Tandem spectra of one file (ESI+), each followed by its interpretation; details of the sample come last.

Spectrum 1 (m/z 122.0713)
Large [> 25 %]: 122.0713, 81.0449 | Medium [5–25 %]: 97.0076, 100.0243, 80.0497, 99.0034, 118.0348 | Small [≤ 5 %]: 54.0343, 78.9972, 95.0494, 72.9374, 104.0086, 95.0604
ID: Peaks explained: 81.0449 C4H5N2+, 80.0497 C5H6N+, 54.0343 C3H4N+. Ion formula C6H8N3+; adduct and structure open. Estimated probability 0.96. RT 0.4 min.
Structure candidates for C6H9N3O [M+H-H2O]+, most likely first: 4-Amino-5-hydroxymethyl-2-methylpyrimidine, Cc1ncc(CO)c(=N)[nH]1 47%; none of these 53%

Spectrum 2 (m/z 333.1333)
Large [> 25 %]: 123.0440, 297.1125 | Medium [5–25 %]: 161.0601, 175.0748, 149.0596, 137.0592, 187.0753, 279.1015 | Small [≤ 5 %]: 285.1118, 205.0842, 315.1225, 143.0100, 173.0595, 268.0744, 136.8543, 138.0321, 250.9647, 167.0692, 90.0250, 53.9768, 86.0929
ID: Fragment formulas: 297.1125 C18H17O4+, 161.0601 C10H9O2+, 123.0440 C7H7O2+. Likely formula C18H20O6 ([M+H]+, ion C18H21O6+). Estimated probability 0.94. RT 0.6 min.

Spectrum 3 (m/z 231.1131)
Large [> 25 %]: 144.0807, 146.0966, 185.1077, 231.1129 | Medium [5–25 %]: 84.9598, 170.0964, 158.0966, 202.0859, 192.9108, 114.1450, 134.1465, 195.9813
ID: Fragment formulas: 202.0859 C12H12NO2+, 185.1077 C12H13N2+, 170.0964 C12H12N+, 158.0966 C11H12N+, 146.0966 C10H12N+, 144.0807 C10H10N+. Likely formula C13H14N2O2 ([M+H]+, ion C13H15N2O2+). Estimated probability 0.95. RT 1.7 min.

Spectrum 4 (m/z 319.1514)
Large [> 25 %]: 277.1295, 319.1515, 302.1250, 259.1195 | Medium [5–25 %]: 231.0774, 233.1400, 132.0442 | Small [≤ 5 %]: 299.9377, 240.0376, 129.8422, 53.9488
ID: Fragment formulas: 302.1250 C14H16N5O3+, 277.1295 C13H17N4O3+, 259.1195 C13H15N4O2+. Best ion formula, uncertain: C14H19N6O3+. Estimated probability 0.77. RT 2.0 min.

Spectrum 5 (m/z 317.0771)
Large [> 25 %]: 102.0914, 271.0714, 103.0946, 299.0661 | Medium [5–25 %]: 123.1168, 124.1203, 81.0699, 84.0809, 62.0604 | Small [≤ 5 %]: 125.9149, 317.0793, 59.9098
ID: Fragments: 299.0661 C15H11N2O5+, 271.0714 C14H11N2O4+. Level 4: C15H12N2O6 | [M+H]+. RT 2.1 min.

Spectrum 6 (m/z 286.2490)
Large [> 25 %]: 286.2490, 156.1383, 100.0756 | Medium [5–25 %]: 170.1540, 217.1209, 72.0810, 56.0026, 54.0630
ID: Assigned ions: 156.1383 C9H18NO+, 100.0756 C5H10NO+. Likely formula C15H31N3O2 ([M+H]+, ion C15H32N3O2+). Estimated probability 0.90. RT 2.5 min.
Structure candidates for C15H31N3O2 [M+H]+, most likely first: CCCCCC(=O)NCCCCNCCCNC(C)=O (in silico) 9%; CC(=O)NCCCCNCCCNC(=O)C(C)C(C)C (in silico) 4%; CCCCCC(=O)NCCCNCCCCNC(C)=O (in silico) 4%; CC(=O)NCCCNCCCCNC(=O)C(C)C(C)C (in silico) 3%; none of these 80%

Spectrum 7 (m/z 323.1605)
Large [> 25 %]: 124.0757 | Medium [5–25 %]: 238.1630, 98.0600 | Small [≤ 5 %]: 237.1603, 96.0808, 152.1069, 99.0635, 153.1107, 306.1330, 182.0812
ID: Ion formula C16H23N2O5+; adduct and structure open. Estimated probability 0.98. RT 2.5 min.

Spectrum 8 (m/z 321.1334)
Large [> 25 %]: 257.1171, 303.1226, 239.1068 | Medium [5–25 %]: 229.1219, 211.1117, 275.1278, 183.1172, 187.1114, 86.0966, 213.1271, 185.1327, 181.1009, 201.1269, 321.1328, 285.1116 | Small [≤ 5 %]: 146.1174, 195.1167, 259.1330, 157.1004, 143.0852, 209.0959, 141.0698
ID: Assigned ions: 303.1226 C17H19O5+, 257.1171 C16H17O3+. C17H21O6+ fits the precursor and fragments; [M+H]+ of C17H20O6. Structure not assigned. RT 2.5 min.

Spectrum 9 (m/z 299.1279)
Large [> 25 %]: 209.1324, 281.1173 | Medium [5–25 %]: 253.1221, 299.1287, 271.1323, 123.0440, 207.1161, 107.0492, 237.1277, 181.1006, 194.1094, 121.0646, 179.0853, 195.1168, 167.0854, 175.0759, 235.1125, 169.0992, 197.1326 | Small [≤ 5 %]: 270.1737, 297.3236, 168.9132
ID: Assigned ions: 281.1173 C18H17O3+, 271.1323 C17H19O3+, 253.1221 C17H17O2+, 209.1324 C16H17+. Ion formula C18H19O4+; adduct and structure open. Estimated probability 1.00. RT 2.6 min.
Structure candidates for C18H18O4 [M+H]+, most likely first: Cc1ccc2c3c1C1OC4C5OC(=O)C(CC2)(C4C)C3(O)C15 13%; C=CC1OC(=O)C=C2C1=CC1OC(=O)C3(C)C=CCC2(C)C13 (in silico) 7%; none of these 80%

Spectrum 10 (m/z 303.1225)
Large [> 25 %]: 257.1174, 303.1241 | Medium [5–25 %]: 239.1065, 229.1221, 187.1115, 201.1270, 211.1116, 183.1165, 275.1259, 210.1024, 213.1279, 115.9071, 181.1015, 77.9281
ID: Peaks explained: 257.1174 C16H17O3+, 239.1065 C16H15O2+, 229.1221 C15H17O2+, 187.1115 C13H15O+. Ion formula C17H19O5+; adduct and structure open. Estimated probability 1.00. RT 2.6 min.

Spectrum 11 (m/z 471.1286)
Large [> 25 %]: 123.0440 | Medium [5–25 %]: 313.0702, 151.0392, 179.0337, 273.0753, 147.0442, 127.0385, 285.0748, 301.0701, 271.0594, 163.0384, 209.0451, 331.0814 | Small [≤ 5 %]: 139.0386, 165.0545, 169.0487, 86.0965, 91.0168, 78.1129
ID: Main product ions: 313.0702 C17H13O6+, 273.0753 C15H13O5+, 179.0337 C9H7O4+, 151.0392 C8H7O3+, 147.0442 C9H7O2+, 123.0440 C7H7O2+. Likely formula C24H22O10 ([M+H]+, ion C24H23O10+). Estimated probability 0.97. RT 2.6 min.

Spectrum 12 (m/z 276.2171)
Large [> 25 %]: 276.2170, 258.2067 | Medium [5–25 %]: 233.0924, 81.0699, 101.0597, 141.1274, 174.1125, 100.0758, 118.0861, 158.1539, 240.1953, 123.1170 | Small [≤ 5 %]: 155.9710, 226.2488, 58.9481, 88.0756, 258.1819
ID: Peaks explained: 258.2067 C14H28NO3+, 141.1274 C9H17O+, 101.0597 C5H9O2+, 81.0699 C6H9+. Likely formula C14H29NO4 ([M+H]+, ion C14H30NO4+). Estimated probability 0.91. RT 2.7 min.

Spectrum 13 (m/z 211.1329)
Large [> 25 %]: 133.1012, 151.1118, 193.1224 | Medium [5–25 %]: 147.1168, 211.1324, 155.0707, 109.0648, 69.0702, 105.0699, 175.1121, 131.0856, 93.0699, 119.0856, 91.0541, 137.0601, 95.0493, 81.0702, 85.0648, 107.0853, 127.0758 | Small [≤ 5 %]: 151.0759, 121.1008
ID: Assigned ions: 193.1224 C12H17O2+, 151.1118 C10H15O+, 133.1012 C10H13+. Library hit: Jasmonic acid; C12H18O3; [M+H]+; CCC=CCC1C(=O)CCC1CC(=O)O. RT 2.7 min.

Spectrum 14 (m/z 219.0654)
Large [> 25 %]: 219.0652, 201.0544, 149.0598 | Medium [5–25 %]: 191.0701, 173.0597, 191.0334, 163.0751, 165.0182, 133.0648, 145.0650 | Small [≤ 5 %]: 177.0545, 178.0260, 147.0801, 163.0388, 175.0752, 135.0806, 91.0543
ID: Assigned ions: 201.0544 C12H9O3+, 149.0598 C9H9O2+. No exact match. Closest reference: a known compound, Cc1oc(=O)c2c(O)cc(O)c(C=O)c2c1C ([M+H]+ 235.0601), shifted by -15.9949 (-O). (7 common, 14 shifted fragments) Formula C12H10O4, [M+H]+. Probably one oxygen fewer (a deoxy form); the site is not known. The formula is firmer than the structure. RT 2.8 min.

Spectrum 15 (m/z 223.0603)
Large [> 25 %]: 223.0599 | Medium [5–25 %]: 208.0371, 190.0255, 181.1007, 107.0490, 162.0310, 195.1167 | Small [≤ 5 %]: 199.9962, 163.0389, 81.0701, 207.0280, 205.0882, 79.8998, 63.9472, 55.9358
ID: Main product ions: 163.0389 C9H7O3+, 107.0490 C7H7O+. Ion formula C11H11O5+; adduct and structure open. Estimated probability 0.98. RT 3.0 min.
Structure candidates for C11H10O5 [M+H]+, most likely first: Fraxidin, COc1cc2ccc(=O)oc2c(O)c1OC 9%; Leptodactylone, COc1cc(OC)c2ccc(=O)oc2c1O 5%; Isofraxidin, COc1cc2ccc(=O)oc2c(OC)c1O 4%; none of these 82%

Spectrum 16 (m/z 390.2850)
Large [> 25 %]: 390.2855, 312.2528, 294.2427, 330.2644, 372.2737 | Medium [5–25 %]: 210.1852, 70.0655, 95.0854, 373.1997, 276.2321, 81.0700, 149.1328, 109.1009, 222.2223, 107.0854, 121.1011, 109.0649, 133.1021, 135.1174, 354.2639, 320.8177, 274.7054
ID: Likely formula C20H39NO6 ([M+H]+, ion C20H40NO6+). Estimated probability 0.82. RT 3.1 min.
Structure candidates for C20H39NO6 [M+H]+, most likely first: CC(=O)OC(CCCCO)CCCCCCCCC1NC(CO)C(O)C1O (in silico) 5%; CC1NC(CCCC(O)CCCC(CO)CCC(O)CC(=O)O)CCC1O (in silico) 5%; none of these 90%

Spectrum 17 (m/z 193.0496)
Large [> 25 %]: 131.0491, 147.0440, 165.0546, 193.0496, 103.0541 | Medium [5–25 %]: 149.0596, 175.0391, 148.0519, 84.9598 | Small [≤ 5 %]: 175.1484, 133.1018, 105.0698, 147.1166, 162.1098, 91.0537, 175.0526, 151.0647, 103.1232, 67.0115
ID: Main product ions: 147.0440 C9H7O2+, 131.0491 C9H7O+. Ion formula C10H9O4+; adduct and structure open. Estimated probability 1.00. RT 3.1 min.

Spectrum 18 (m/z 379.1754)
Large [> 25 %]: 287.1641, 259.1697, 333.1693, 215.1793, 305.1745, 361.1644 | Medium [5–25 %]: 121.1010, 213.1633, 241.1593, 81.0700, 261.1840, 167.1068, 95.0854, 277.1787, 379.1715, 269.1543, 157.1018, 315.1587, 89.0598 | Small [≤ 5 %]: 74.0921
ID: Fragment formulas: 361.1644 C20H25O6+, 333.1693 C19H25O5+, 305.1745 C18H25O4+, 287.1641 C18H23O3+, 259.1697 C17H23O2+, 215.1793 C16H23+. Likely formula C20H26O7 ([M+H]+, ion C20H27O7+). Estimated probability 0.86. RT 3.3 min.
Structure candidates for C20H26O7 [M+H]+, most likely first: gibberellin A17, C=C1CC23CC1(O)CCC2C1(C(=O)O)CCCC(C)(C(=O)O)C1C3C(=O)O 8%; Viburspiran, CCCCCC1C2C(=O)OC(=O)C23CCC12C(=O)OC(=O)C2CC(C)C3O 8%; none of these 84%

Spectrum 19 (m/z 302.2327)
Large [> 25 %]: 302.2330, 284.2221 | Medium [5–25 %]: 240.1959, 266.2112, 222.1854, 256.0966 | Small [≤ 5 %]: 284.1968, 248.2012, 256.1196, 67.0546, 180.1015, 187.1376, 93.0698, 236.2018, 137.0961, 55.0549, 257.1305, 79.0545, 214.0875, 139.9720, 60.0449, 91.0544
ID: Main product ions: 284.2221 C16H30NO3+, 266.2112 C16H28NO2+, 240.1959 C14H26NO2+. Ion formula C16H32NO4+; adduct and structure open. Estimated probability 0.99. RT 3.3 min.

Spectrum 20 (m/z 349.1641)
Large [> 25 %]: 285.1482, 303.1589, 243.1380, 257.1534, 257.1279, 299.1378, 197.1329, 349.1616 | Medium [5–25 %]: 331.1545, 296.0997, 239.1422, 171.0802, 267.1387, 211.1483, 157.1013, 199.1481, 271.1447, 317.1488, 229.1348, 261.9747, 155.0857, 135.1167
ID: Fragment formulas: 331.1545 C19H23O5+, 303.1589 C18H23O4+, 285.1482 C18H21O3+, 257.1534 C17H21O2+, 243.1380 C16H19O2+, 197.1329 C15H17+. Likely formula C19H24O6 ([M+H]+, ion C19H25O6+). Estimated probability 0.87. RT 3.4 min.

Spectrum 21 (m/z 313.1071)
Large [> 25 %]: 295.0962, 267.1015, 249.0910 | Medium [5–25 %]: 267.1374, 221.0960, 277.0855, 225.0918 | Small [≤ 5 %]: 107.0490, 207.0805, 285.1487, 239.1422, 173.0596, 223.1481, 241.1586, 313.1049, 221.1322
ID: Main product ions: 295.0962 C18H15O4+, 277.0855 C18H13O3+, 267.1015 C17H15O3+, 249.0910 C17H13O2+, 225.0918 C15H13O2+, 221.0960 C16H13O+. Likely formula C18H16O5 ([M+H]+, ion C18H17O5+). Estimated probability 0.87. RT 3.4 min.

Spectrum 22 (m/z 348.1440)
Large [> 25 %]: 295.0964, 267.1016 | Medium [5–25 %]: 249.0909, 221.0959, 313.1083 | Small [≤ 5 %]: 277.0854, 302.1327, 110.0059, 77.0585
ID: Peaks explained: 295.0964 C18H15O4+, 267.1016 C17H15O3+, 249.0909 C17H13O2+, 221.0959 C16H13O+. Ion formula C18H22NO6+; adduct and structure open. Estimated probability 0.99. RT 3.4 min.

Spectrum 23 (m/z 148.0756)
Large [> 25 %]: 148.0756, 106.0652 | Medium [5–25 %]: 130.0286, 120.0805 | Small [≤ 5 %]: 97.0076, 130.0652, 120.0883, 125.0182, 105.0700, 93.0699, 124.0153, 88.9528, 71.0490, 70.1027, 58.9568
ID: Fragments: 130.0652 C9H8N+, 120.0805 C8H10N+, 106.0652 C7H8N+, 105.0700 C8H9+. Ion formula C9H10NO+; adduct and structure open. Estimated probability 1.00. RT 3.5 min.
Structure candidates for C9H11NO2 [M+H-H2O]+, most likely first: 3-(4-Aminophenyl)propionic acid, Nc1ccc(CCC(=O)O)cc1 23%; none of these 77%

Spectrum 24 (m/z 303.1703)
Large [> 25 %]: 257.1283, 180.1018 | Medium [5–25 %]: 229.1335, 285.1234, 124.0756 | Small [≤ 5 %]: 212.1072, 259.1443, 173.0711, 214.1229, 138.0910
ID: Fragment formulas: 257.1283 C15H17N2O2+, 229.1335 C14H17N2O+, 180.1018 C10H14NO2+. Likely formula C17H22N2O3 ([M+H]+, ion C17H23N2O3+). Estimated probability 0.72. RT 3.6 min.

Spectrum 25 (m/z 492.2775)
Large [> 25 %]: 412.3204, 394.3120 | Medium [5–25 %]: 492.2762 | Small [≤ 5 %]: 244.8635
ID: Ion formula C27H42NO5S+; adduct and structure open. Likely class: Steroids and steroid derivatives. Estimated probability 0.98. RT 3.6 min.

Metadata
Source given for the study: environmental samples
Acquired on: Q Exactive
Method: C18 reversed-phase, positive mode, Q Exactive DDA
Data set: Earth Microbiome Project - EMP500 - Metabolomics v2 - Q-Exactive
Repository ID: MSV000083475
